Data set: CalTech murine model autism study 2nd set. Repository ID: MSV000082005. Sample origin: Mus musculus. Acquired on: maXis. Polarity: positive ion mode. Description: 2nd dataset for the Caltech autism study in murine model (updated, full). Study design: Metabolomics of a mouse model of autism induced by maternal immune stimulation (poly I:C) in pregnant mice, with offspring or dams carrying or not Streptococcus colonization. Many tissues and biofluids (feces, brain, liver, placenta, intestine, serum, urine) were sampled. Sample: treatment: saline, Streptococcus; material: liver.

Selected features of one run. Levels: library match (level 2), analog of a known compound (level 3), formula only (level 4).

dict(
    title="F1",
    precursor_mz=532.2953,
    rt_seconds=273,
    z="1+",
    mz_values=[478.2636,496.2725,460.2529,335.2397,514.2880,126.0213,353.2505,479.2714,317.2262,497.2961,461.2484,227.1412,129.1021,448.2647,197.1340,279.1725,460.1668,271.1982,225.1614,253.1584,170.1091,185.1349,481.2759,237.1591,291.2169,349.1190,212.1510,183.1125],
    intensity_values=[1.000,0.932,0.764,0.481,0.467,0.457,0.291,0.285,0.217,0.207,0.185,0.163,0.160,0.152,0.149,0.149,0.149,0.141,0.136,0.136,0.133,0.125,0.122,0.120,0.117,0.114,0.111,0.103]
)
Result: Ion C26H46NO8S+, likely [M+H]+ of C26H45NO8S; structure open. (p = 0.91).
Peaks:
126.0213: C2H8NO3S+
170.1091: C13H14+•
185.1349: C11H21S+
197.1340: C15H17+
253.1584: C18H21O+
317.2262: C24H29+
349.1190: C14H23NO7S+•
460.2529: C26H38NO4S+ (loss of H8O4)
461.2484: C22H39NO7S+•
478.2636: C26H40NO5S+ (loss of 3 H2O)
496.2725: C26H42NO6S+ (loss of 2 H2O)
497.2961: C26H43NO8+•
514.2880: C26H44NO7S+ (loss of H2O)

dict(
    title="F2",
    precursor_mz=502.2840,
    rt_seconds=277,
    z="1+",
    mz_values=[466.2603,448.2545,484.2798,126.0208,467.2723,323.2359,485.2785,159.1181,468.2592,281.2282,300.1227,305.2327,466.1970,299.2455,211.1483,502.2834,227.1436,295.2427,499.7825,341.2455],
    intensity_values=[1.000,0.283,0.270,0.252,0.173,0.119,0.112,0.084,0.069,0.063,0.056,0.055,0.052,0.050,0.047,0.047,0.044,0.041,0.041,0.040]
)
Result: Ion C25H44NO7S+, likely [M+H]+ of C25H43NO7S; structure open. (p = 0.95).
Candidates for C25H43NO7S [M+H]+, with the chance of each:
CC(CC(=O)NCCS(=O)(=O)O)C1CCC2C3C(O)C(O)C4CC(O)CCC4(C)C3CCC12C (in silico): 0.14
CC(CC(=O)NCCS(=O)(=O)O)C1CCC2C3C(O)CC4CC(O)CCC4(C)C3CC(O)C12C: 0.06
not listed: 0.80
Peaks:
159.1181: C12H15+
211.1483: C16H19+
227.1436: C16H19O+
281.2282: C18H33S+
295.2427: C22H31+
323.2359: C23H31O+
448.2545: C25H38NO4S+ (loss of 3 H2O)
466.2603: C25H40NO5S+ (loss of 2 H2O)
467.2723: C25H41NO5S+•
485.2785: C25H43NO6S+•
502.2834: precursor

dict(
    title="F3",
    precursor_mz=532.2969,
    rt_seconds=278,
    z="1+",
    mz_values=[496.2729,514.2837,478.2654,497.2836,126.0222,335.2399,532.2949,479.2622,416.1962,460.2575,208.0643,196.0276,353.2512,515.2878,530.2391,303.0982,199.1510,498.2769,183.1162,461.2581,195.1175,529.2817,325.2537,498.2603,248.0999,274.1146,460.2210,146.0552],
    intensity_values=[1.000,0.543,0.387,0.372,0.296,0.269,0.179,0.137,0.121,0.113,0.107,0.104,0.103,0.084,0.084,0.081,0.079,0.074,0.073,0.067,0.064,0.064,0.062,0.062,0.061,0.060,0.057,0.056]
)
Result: Ion C26H46NO8S+, likely [M+H]+ of C26H45NO8S; structure open. (p = 0.92).
Peaks:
126.0222: C2H8NO3S+
183.1162: C14H15+
195.1175: C15H15+
196.0276: C5H10NO5S+
199.1510: C12H23S+
208.0643: C7H14NO4S+
325.2537: C23H33O+
353.2512: C21H37O2S+
461.2581: C23H41O7S+ (loss of C3H5NO)
478.2654: C26H40NO5S+ (loss of 3 H2O)
496.2729: C26H42NO6S+ (loss of 2 H2O)
497.2836: C26H43NO6S+•
514.2837: C26H44NO7S+ (loss of H2O)
532.2949: precursor

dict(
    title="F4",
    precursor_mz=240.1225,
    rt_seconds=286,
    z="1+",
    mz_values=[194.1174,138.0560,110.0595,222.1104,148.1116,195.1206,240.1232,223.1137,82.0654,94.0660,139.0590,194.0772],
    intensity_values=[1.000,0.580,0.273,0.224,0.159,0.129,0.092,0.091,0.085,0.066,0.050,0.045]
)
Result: Ion C12H18NO4+, likely [M+H]+ of C12H17NO4; structure open. (p = 0.96).
Peaks:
82.0654: C5H8N+
94.0660: C6H8N+
110.0595: C6H8NO+
138.0560: C7H8NO2+
148.1116: C10H14N+ (loss of C2H4O4)
194.1174: C11H16NO2+ (loss of CH2O2)
240.1232: precursor

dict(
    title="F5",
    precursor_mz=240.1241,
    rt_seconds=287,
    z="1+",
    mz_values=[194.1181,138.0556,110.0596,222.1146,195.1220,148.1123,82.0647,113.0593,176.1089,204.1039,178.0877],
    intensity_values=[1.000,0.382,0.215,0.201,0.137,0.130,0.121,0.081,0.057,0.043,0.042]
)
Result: Ion C12H18NO4+, likely [M+H]+ of C12H17NO4; structure open. (p = 0.98).
Peaks:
82.0647: C5H8N+
110.0596: C6H8NO+
113.0593: C6H9O2+
138.0556: C7H8NO2+
148.1123: C10H14N+ (loss of C2H4O4)
178.0877: C10H12NO2+ (loss of C2H6O2)
194.1181: C11H16NO2+ (loss of CH2O2)
204.1039: C12H14NO2+ (loss of 2 H2O)
222.1146: C12H16NO3+ (loss of H2O)

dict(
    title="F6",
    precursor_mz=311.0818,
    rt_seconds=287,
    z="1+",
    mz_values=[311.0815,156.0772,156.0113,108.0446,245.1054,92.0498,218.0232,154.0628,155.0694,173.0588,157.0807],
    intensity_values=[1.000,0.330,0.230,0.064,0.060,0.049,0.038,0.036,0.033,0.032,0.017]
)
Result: [M+H]+ of C12H14N4O4S: Sulfadimethoxine, COc1cc(NS(=O)(=O)c2ccc(N)cc2)nc(OC)n1, or an isomer much like it. (p = 1.00).
Candidates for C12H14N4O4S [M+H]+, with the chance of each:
Sulfadimethoxine, COc1cc(NS(=O)(=O)c2ccc(N)cc2)nc(OC)n1: 0.40
sulphamoprine, COc1cc(OC)nc(NS(=O)(=O)c2ccc(N)cc2)n1: 0.09
Sulfadoxine, COc1ncnc(NS(=O)(=O)c2ccc(N)cc2)c1OC: 0.05
not listed: 0.46
Peaks:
92.0498: C6H6N+
108.0446: C6H6NO+
154.0628: C8H10O3+•
156.0113: C6H6NO2S+
156.0772: C6H10N3O2+
218.0232: C6H8N3O4S+ (loss of C6H7N)
245.1054: C12H13N4O2+ (loss of H2O2S)
311.0815: precursor

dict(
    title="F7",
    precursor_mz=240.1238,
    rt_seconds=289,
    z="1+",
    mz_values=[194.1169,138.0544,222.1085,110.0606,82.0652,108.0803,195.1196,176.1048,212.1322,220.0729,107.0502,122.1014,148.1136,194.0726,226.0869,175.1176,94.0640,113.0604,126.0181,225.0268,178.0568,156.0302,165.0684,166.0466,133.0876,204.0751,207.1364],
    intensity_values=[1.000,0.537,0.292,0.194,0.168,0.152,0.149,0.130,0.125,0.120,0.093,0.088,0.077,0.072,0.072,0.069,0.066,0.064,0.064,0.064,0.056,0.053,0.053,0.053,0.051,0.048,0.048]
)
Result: Ion C12H18NO4+, likely [M+H]+ of C12H17NO4; structure open. (p = 0.93).
Peaks:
82.0652: C5H8N+
107.0502: C7H7O+
108.0803: C7H10N+
110.0606: C6H8NO+
113.0604: C6H9O2+
126.0181: C5H4NO3+
138.0544: C7H8NO2+
148.1136: C10H14N+ (loss of C2H4O4)
156.0302: C6H6NO4+ (loss of C6H12)
194.1169: C11H16NO2+ (loss of CH2O2)

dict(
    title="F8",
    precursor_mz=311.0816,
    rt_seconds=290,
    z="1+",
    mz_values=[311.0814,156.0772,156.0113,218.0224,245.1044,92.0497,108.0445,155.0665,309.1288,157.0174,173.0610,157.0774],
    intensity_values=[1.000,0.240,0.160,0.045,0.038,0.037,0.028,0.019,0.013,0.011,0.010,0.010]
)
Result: Sulfadimethoxine, C12H14N4O4S, [M+H]+, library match (level 2). SMILES COc1cc(NS(=O)(=O)c2ccc(N)cc2)nc(OC)n1.
Peaks:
92.0497: C6H6N+ (*c1ccc(N)cc1)
108.0445: C6H6NO+
156.0113: C6H6NO2S+ (*S(=O)(=O)c1ccc(N)cc1)
156.0772: C6H10N3O2+ (*Nc1cc(OC)nc(OC)n1)
218.0224: C6H8N3O4S+ (*S(=O)(=O)Nc1cc(OC)nc(OC)n1)
245.1044: C12H13N4O2+ (loss of H2O2S)
311.0814: precursor

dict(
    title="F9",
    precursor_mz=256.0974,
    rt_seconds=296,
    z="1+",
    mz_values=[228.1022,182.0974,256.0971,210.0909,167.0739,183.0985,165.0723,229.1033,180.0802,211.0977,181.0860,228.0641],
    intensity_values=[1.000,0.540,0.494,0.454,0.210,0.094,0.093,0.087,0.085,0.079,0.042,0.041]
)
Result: Best ion formula, uncertain: C15H14NO3+. (p = 0.77).
Peaks:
167.0739: C12H9N+•
180.0802: C13H10N+ (loss of C2H4O3)
182.0974: C13H12N+ (loss of C2H2O3)
210.0909: C14H12NO+ (loss of CH2O2)
228.1022: C14H14NO2+ (loss of CO)
256.0971: precursor

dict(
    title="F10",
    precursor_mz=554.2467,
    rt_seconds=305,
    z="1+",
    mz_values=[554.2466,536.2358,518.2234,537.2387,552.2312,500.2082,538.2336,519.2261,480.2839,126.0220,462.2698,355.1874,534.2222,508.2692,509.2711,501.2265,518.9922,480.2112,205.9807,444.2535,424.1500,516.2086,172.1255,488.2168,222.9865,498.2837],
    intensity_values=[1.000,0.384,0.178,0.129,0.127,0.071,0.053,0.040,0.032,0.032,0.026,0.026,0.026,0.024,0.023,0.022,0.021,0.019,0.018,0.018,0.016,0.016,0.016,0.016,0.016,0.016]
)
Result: Best formula C27H33FN7O3P as [M+H]+; not identified further.

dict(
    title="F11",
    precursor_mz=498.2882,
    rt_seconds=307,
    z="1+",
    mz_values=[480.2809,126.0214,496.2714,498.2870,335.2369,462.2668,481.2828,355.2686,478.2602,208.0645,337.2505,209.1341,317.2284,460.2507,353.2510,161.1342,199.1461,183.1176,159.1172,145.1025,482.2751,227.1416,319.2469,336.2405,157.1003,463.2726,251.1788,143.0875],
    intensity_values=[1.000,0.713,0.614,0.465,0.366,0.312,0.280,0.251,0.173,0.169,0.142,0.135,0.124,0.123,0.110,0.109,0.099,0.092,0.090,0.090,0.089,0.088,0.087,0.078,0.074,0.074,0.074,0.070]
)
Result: Composition C26H44NO6S+; not identified further. May be an in-source fragment. (p = 0.98).
Peaks:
126.0214: C2H8NO3S+
145.1025: C11H13+
157.1003: C12H13+
159.1172: C12H15+
183.1176: C14H15+
208.0645: C7H14NO4S+
209.1341: C16H17+
251.1788: C19H23+
335.2369: C24H31O+
355.2686: C21H39O2S+
462.2668: C26H40NO4S+ (loss of 2 H2O)
480.2809: C26H42NO5S+ (loss of H2O)
498.2870: precursor

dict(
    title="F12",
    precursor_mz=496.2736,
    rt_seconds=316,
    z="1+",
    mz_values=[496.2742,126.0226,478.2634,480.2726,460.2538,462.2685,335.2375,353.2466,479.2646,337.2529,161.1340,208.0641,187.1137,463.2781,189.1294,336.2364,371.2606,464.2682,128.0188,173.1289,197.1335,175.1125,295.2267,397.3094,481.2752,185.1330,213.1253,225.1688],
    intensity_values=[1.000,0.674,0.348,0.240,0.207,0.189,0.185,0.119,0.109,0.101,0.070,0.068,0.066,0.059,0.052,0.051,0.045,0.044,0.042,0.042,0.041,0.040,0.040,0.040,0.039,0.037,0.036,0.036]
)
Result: Composition C26H42NO6S+; not identified further. (p = 0.98).
Peaks:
126.0226: C2H8NO3S+
128.0188: CH6NO6+
161.1340: C12H17+
175.1125: C12H15O+
185.1330: C14H17+
197.1335: C15H17+
208.0641: C7H14NO4S+
225.1688: C14H25S+
295.2267: C18H31O3+
335.2375: C24H31O+
337.2529: C24H33O+
353.2466: C24H33O2+
460.2538: C26H38NO4S+ (loss of 2 H2O)
478.2634: C26H40NO5S+ (loss of H2O)
496.2742: precursor

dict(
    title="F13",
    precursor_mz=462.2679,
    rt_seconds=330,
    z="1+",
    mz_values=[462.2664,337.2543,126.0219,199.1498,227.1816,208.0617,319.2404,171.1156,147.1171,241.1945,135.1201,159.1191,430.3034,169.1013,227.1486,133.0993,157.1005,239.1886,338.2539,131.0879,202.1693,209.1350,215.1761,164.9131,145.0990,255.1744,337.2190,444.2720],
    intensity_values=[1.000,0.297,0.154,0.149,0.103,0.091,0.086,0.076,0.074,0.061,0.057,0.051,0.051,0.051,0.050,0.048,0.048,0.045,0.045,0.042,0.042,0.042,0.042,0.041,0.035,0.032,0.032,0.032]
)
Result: Best ion formula, uncertain: C26H40NO4S+. (p = 0.55).
Peaks:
126.0219: C2H8NO3S+
131.0879: C7H15S+
147.1171: C11H15+
157.1005: C12H13+
169.1013: C13H13+
199.1498: C15H19+
208.0617: C10H10NO4+
209.1350: C13H21S+
227.1486: C13H23OS+
241.1945: C18H25+
255.1744: C18H23O+
319.2404: C24H31+
338.2539: C20H36NOS+
462.2664: precursor

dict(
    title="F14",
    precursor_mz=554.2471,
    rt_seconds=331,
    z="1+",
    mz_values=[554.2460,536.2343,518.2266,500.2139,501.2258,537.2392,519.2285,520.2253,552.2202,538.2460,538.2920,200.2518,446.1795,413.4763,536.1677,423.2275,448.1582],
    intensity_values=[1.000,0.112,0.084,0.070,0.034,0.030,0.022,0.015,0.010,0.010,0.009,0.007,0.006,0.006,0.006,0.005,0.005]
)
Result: C26H30F2N9O3+ fits the precursor and fragments; [M+H]+ of C26H29F2N9O3. Structure not assigned.
Peaks:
448.1582: C24H20F2N5O2+
500.2139: C26H24F2N9+ (loss of 3 H2O)
518.2266: C26H26F2N9O+ (loss of 2 H2O)
520.2253: C25H27FN9O3+ (loss of CH3F)
536.2343: C26H28F2N9O2+ (loss of H2O)
554.2460: precursor

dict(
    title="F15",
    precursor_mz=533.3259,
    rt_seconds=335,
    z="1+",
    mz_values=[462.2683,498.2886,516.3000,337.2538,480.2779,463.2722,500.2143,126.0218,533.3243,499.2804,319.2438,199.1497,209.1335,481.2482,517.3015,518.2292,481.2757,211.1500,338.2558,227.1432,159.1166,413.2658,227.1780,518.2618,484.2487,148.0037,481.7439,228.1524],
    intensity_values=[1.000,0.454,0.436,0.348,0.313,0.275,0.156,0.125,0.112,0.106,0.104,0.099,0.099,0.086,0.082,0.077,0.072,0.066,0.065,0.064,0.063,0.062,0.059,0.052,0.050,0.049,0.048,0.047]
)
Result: Tentative: Taurocholic acid (C26H45NO7S, [M+NH4]+), CC(CCC(=O)NCCS(=O)(=O)O)C1CCC2C3C(O)CC4CC(O)CCC4(C)C3CC(O)C12C, or a close isomer.
Peaks:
126.0218: C2H8NO3S+
159.1166: C12H15+
199.1497: C15H19+
211.1500: C16H19+
227.1432: C16H19O+
462.2683: C26H40NO4S+ (loss of H9NO3)
480.2779: C26H42NO5S+ (loss of 2 H2O + NH3)
498.2886: C26H44NO6S+ (loss of H2O + NH3)
516.3000: C26H46NO7S+ (loss of NH3)
533.3243: precursor

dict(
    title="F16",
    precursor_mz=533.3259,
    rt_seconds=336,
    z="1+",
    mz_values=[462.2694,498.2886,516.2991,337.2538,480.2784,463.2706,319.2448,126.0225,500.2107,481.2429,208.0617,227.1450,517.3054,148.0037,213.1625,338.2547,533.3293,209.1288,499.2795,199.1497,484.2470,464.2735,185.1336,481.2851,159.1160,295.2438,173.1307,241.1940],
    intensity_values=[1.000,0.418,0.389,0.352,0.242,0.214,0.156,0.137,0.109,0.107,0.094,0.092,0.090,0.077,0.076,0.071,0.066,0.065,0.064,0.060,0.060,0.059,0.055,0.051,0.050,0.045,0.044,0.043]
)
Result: C26H45NO7S, [M+NH4]+: Taurocholic acid or an isomer (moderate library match). C(CC(C)C1CCC2C3C(O)CC4CC(O)CCC4(C)C3CC(O)C12C)C(=O)NCCS(=O)(=O)O.
Peaks:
126.0225: C2H8NO3S+
159.1160: C12H15+
185.1336: C14H17+
199.1497: C15H19+
208.0617: C10H10NO4+
209.1288: C11H17N2O2+
227.1450: C16H19O+
241.1940: C18H25+
295.2438: C19H35S+
462.2694: C26H40NO4S+ (loss of H9NO3)
480.2784: C26H42NO5S+ (loss of 2 H2O + NH3)
498.2886: C26H44NO6S+ (loss of H2O + NH3)
516.2991: C26H46NO7S+ (loss of NH3)
533.3293: precursor

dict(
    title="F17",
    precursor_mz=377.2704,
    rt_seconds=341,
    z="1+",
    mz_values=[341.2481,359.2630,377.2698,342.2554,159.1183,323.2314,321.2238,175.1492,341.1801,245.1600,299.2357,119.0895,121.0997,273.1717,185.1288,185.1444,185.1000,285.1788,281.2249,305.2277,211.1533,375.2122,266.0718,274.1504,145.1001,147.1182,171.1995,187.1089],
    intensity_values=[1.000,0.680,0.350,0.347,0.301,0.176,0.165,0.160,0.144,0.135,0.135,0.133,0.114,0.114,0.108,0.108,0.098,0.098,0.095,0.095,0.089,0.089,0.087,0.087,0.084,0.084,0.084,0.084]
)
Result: Composition C23H37O4+; not identified further. Class: Steroids and steroid derivatives. (p = 0.97).
Peaks:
147.1182: C11H15+
159.1183: C12H15+
175.1492: C13H19+
281.2249: C21H29+ (loss of C2H8O4)
299.2357: C21H31O+ (loss of C2H6O3)
305.2277: C23H29+ (loss of H8O4)
341.2481: C23H33O2+ (loss of 2 H2O)
342.2554: C23H34O2+•
377.2698: precursor

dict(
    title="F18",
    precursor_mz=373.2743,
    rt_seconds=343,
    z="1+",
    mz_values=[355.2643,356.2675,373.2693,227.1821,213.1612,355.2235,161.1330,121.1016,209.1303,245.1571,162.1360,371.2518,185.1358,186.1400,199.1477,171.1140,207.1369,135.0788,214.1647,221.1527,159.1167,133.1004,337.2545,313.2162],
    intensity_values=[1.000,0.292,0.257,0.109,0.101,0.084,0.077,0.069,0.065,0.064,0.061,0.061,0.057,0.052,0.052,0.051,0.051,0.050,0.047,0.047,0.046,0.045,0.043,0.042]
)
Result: Composition C24H37O3+; not identified further. (p = 1.00).
Peaks:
121.1016: C9H13+
133.1004: C10H13+
159.1167: C12H15+
161.1330: C12H17+
199.1477: C15H19+
207.1369: C13H19O2+
221.1527: C14H21O2+
313.2162: C21H29O2+ (loss of C3H8O)
337.2545: C24H33O+ (loss of 2 H2O)
355.2643: C24H35O2+ (loss of H2O)

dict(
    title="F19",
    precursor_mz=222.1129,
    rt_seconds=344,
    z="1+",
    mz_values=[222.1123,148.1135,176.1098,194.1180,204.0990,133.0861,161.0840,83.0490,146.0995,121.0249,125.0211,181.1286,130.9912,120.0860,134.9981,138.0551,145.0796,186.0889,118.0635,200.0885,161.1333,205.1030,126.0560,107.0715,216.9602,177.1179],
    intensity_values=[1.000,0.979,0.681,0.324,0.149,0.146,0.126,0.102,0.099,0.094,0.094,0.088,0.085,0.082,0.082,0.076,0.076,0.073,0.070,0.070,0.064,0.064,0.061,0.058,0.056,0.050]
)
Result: Ion C12H16NO3+, likely [M+H]+ of C12H15NO3; structure open. (p = 0.91).
Peaks:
83.0490: C5H7O+
107.0715: C4H11O3+
126.0560: C6H8NO2+ (loss of C6H8O)
138.0551: C7H8NO2+ (loss of C5H8O)
148.1135: C10H14N+ (loss of C2H2O3)
161.0840: C10H11NO+•
194.1180: C11H16NO2+ (loss of CO)
222.1123: precursor

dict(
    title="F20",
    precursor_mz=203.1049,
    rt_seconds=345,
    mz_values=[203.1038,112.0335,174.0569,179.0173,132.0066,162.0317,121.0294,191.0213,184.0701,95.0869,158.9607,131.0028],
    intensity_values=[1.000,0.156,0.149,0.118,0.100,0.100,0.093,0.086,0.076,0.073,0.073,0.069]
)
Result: Unassigned.
